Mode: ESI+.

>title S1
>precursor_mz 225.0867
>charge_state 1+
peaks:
mz=70.0659 int=23 C4H8N+
mz=82.0657 int=23 C5H8N+
mz=84.0814 int=71 C5H10N+
mz=86.0971 int=21
mz=136.0395 int=21 C7H6NO2+ (C3H7NO2 lost)
mz=154.0499 int=100 C7H8NO3+ (C3H5NO lost)
mz=207.0759 int=22 C10H11N2O3+ (H2O lost)
mz=207.0885 int=21
mz=207.1084 int=24
mz=225.0869 int=81 C10H13N2O4+ (precursor)
$$$$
Composition C10H13N2O4+; not identified further. (p = 1.00). RT = 0.5 min

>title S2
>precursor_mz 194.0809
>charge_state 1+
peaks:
mz=84.0814 int=3
mz=105.0704 int=1
mz=120.0447 int=2
mz=120.0809 int=9 C8H10N+ (C2H2O3 lost)
mz=135.0440 int=4 C8H7O2+ (C2H5NO lost)
mz=148.0756 int=13 C9H10NO+ (CH2O2 lost)
mz=153.0418 int=1
mz=165.0645 int=12
mz=176.0706 int=63 C10H10NO2+ (H2O lost)
mz=194.0813 int=100 C10H12NO3+ (precursor)
$$$$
Composition C10H12NO3+; not identified further. (p = 0.99). RT = 0.5 min

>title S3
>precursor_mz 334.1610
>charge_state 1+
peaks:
mz=70.0658 int=26 C4H8N+
mz=72.0814 int=16 C4H10N+
mz=74.0607 int=18 C3H8NO+
mz=84.0813 int=28 C5H10N+
mz=86.0970 int=67 C5H12N+
mz=101.0713 int=16 C4H9N2O+
mz=173.1286 int=35 C8H17N2O2+
mz=187.1442 int=100 C9H19N2O2+
mz=201.1236 int=27 C9H17N2O3+
mz=215.1390 int=27 C10H19N2O3+
$$$$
C13H24N3O7+; most likely C13H23N3O7 as [M+H]+. No structure assigned. (p = 0.96). RT = 0.5 min

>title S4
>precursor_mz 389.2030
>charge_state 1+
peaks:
mz=70.0658 int=50 C4H8N+
mz=72.0814 int=41 C4H10N+
mz=84.0449 int=44 C4H6NO+
mz=84.0813 int=70 C5H10N+
mz=86.0970 int=100 C5H12N+
mz=129.1024 int=68 C6H13N2O+
mz=130.0500 int=39 C5H8NO3+
mz=147.0763 int=46 C5H11N2O3+
mz=196.1446 int=38 C10H18N3O+
mz=197.1285 int=42 C10H17N2O2+
$$$$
C16H29N4O7+; most likely C16H28N4O7 as [M+H]+. No structure assigned. (p = 0.96). RT = 0.5 min

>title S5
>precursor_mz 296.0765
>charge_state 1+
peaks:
mz=70.0658 int=35 C4H8N+
mz=84.0813 int=43 C5H10N+
mz=86.0970 int=20
mz=110.0715 int=27
mz=120.0810 int=40 C8H10N+
mz=166.0500 int=38 C8H8NO3+
mz=206.0450 int=21 C10H8NO4+ (C3H6O3 lost)
mz=260.0551 int=20 C13H10NO5+ (2 H2O lost)
mz=278.0659 int=46 C13H12NO6+ (H2O lost)
mz=296.0762 int=100 C13H14NO7+ (precursor)
$$$$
Ion formula probably C13H14NO7+. (p = 0.83). RT = 0.5 min

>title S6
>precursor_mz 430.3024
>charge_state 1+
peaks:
mz=70.0658 int=72 C4H8N+
mz=72.0815 int=68 C4H10N+
mz=84.0813 int=100 C5H10N+
mz=86.0969 int=95 C5H12N+
mz=116.0709 int=26 C5H10NO2+
mz=129.1023 int=100 C6H13N2O+
mz=130.0862 int=29 C6H12NO2+
mz=147.1127 int=49 C6H15N2O2+
mz=157.1336 int=26 C8H17N2O+
mz=430.3016 int=85 C20H40N5O5+ (precursor)
$$$$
C20H40N5O5+; most likely C20H39N5O5 as [M+H]+. No structure assigned. (p = 0.93). RT = 0.5 min

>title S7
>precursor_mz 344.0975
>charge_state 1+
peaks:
mz=70.0658 int=32 C4H8N+
mz=84.0813 int=24 C5H10N+
mz=86.0970 int=35 C5H12N+
mz=166.0498 int=23 C8H8NO3+
mz=178.0495 int=21 C9H8NO3+
mz=208.0603 int=21 C10H10NO4+
mz=214.0498 int=25 C12H8NO3+
mz=232.0603 int=22 C12H10NO4+
mz=308.0764 int=84 C14H14NO7+ (2 H2O lost)
mz=326.0867 int=100 C14H16NO8+ (H2O lost)
$$$$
Ion formula probably C14H18NO9+. Another ion of the same compound would help confirm this. (p = 0.85). RT = 0.5 min

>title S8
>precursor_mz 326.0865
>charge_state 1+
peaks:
mz=70.0658 int=89 C4H8N+
mz=72.0815 int=35 C4H10N+
mz=84.0813 int=63 C5H10N+
mz=86.0970 int=47
mz=110.0715 int=35
mz=136.0759 int=30 C8H10NO+
mz=208.0601 int=32 C10H10NO4+
mz=214.0494 int=32 C12H8NO3+
mz=308.0762 int=100 C14H14NO7+ (H2O lost)
mz=326.0856 int=74 C14H16NO8+ (precursor)
$$$$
Composition C14H16NO8+; not identified further. (p = 1.00) Possibly an in-source product of S7. RT = 0.5 min

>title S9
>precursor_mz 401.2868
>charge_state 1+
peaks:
mz=70.0658 int=67 C4H8N+
mz=72.0815 int=39 C4H10N+
mz=84.0450 int=17 C4H6NO+
mz=84.0813 int=41 C5H10N+
mz=86.0970 int=100 C5H12N+
mz=116.0709 int=37 C5H10NO2+
mz=129.1021 int=22 C6H13N2O+
mz=175.1189 int=83 C6H15N4O2+
mz=199.1805 int=22 C11H23N2O+
mz=401.2871 int=99 C18H37N6O4+ (precursor)
$$$$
Tentative: leucylisoleucylarginine (C18H36N6O4, [M+H]+), CCC(C)C(NC(=O)C(N)CC(C)C)C(=O)NC(CCCN=C(N)N)C(=O)O, or a close isomer. The isomer leucylleucylarginine (CC(C)CC(N)C(=O)NC(CC(C)C)C(=O)NC(CCCN=C(N)N)C(=O)O) fits about as well. RT = 0.5 min

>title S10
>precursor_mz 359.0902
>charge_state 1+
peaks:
mz=70.0658 int=25 C4H8N+
mz=72.0815 int=9 C4H10N+
mz=84.0813 int=14 C5H10N+
mz=86.0970 int=17 C5H12N+
mz=116.0709 int=100 C5H10NO2+
mz=129.1023 int=19 C6H13N2O+
mz=136.0757 int=17 C8H10NO+
mz=216.0325 int=14 C8H10NO4S+
mz=341.0763 int=7
mz=359.0897 int=10 C14H19N2O7S+ (precursor)
$$$$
C14H19N2O7S+; most likely C14H18N2O7S as [M+H]+. No structure assigned. (p = 0.98). RT = 0.5 min.
Candidates for C14H18N2O7S [M+H]+, with the chance of each: NC(Cc1ccc(OS(=O)(=O)O)cc1)C(=O)N1CCCC1C(=O)O (in silico) 21% | not listed 79%

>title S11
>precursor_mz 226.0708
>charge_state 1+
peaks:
mz=84.0813 int=2
mz=110.0716 int=4
mz=135.0315 int=10
mz=153.0421 int=100 C7H7NO3+•
mz=162.0549 int=19 C9H8NO2+ (CH2O2 + H2O lost)
mz=166.0495 int=2
mz=180.0655 int=74 C9H10NO3+ (CH2O2 lost)
mz=208.0606 int=7 C10H10NO4+ (H2O lost)
mz=208.0965 int=8
mz=226.0712 int=19 C10H12NO5+ (precursor)
$$$$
C10H12NO5+; most likely C10H11NO5 as [M+H]+. No structure assigned. (p = 0.99). RT = 0.6 min.
Candidates for C10H11NO5 [M+H]+, with the chance of each: CC(Nc1cc(C(=O)O)ccc1O)C(=O)O 30% | not listed 70%

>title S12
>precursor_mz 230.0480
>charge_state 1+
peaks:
mz=70.0658 int=11 C4H8N+
mz=72.0815 int=16
mz=84.0814 int=12 C5H10N+
mz=86.0970 int=12
mz=100.0761 int=18 C5H10NO+
mz=115.0216 int=11 C5H7OS+
mz=126.0551 int=28 C6H8NO2+
mz=184.0427 int=100 C8H10NO2S+ (CH2O2 lost)
mz=184.1332 int=9
mz=230.0482 int=81 C9H12NO4S+ (precursor)
$$$$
C9H12NO4S+; most likely C9H11NO4S as [M+H]+. No structure assigned. (p = 0.76). RT = 0.6 min.
Candidates for C9H11NO4S [M+H]+, with the chance of each: CC1=C(C)C(=O)N(C(CS)C(=O)O)C1=O (in silico) 7% | CC1=C(O)C(=O)C2(C)SCC(C(=O)O)N12 5% | not listed 88%

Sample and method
Species: Homo sapiens
Acquired on: Q Exactive
Material: feces
Clinical group: rheumatoid arthritis
Method: C18 reverse phase, ESI positive, Q Exactive
Time: visit T1
Treatment: anti-inflammatory diet
Extract: methanol-water (1:1)
Project: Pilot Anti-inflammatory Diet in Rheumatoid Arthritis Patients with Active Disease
Keywords: rheumatoid arthritis, diet
